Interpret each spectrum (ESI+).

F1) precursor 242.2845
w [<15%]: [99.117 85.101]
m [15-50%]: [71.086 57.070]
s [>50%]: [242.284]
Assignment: Composition C16H36N+; not identified further. Class: Organonitrogen compounds. Elutes at 315 s.
Peaks: 242.284 C16H36N+ precursor | 85.101 C6H13+ | 71.086 C5H11+ | 57.070 C4H9+

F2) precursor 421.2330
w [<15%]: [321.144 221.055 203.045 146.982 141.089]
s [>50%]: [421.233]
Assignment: Ion C18H39NaO7P+, likely [M+Na]+ of C18H39O7P; structure open. Class: Organic phosphoric acids and derivatives. Elutes at 316 s.
Possible structures for C18H39O7P [M+Na]+ (probability): Tri(butoxyethyl)phosphate, CCCCOCCOP(=O)(OCCOCCCC)OCCOCCCC 0.17 | something else 0.83
Peaks: 421.233 C18H39NaO7P+ precursor | 321.144 C12H27NaO6P+ | 221.055 C6H15NaO5P+ | 203.045 C6H13NaO4P+ | 146.982 C2H5NaO4P+ | 141.089 C6H14NaO2+

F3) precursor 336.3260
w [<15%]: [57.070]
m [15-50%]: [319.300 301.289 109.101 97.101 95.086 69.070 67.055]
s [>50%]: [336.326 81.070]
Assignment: Composition C22H42NO+; not identified further. Elutes at 332 s.
Peaks: 336.326 C22H42NO+ precursor | 319.300 C22H39O+ loss of NH3 | 301.289 C22H37+ loss of H2O + NH3 | 109.101 C8H13+ | 97.101 C7H13+ | 95.086 C7H11+ | 81.070 C6H9+ | 69.070 C5H9+ | 67.055 C5H7+ | 57.070 C4H9+

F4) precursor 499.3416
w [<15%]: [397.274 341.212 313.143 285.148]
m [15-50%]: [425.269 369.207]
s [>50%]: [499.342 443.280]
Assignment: Composition C31H47O5+; not identified further. Elutes at 347 s.
Peaks: 499.342 C31H47O5+ precursor | 443.280 C27H39O5+ loss of C4H8 | 425.269 C27H37O4+ loss of C4H10O | 397.274 C26H37O3+ | 369.207 C23H29O4+ | 341.212 C22H29O3+ | 313.143 C19H21O4+

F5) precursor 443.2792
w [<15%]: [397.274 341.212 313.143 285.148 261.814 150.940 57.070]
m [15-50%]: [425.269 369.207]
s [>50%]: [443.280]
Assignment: Composition C27H39O5+; not identified further. Elutes at 347 s.
Peaks: 443.280 C27H39O5+ precursor | 425.269 C27H37O4+ loss of H2O | 397.274 C26H37O3+ loss of CH2O2 | 369.207 C23H29O4+ loss of C4H10O | 341.212 C22H29O3+ | 313.143 C19H21O4+ | 285.148 C18H21O3+ | 57.070 C4H9+

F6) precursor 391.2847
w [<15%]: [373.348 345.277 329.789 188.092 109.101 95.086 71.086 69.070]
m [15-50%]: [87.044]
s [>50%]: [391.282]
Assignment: Composition C24H39O4+; not identified further. Elutes at 356 s.
Possible structures for C24H38O4 [M+H]+ (probability): COC(=O)C12CCC3C(CCC4CCCCC43C)C1CCC2C1(C)OCCO1 0.21 | CC1(O)CC2(C)C(CCC2C2(C)OCCO2)C2CC=C3CC(O)CCC3(C)C21 0.17 | CC1CC2C3CCC4CC(O)CCC4(C)C3C(=O)CC2(C)C1C1(C)OCCO1 0.09 | CC1CC2(C)C(CCC3C4CCC(C5(C)OCCO5)C4(C)CC(=O)C32)CC1O 0.05 | something else 0.48
Peaks: 391.282 C24H39O4+ precursor | 109.101 C8H13+ | 95.086 C7H11+ | 87.044 C4H7O2+ | 71.086 C5H11+ | 69.070 C5H9+

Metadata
Organism or sample type: Methylobacter tundripaludum
MS platform: Q-Exactive
Preparation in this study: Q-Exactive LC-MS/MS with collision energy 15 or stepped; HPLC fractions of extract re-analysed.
Method: stepped collision energy
Project: Methylobacter Natural Product Discovery
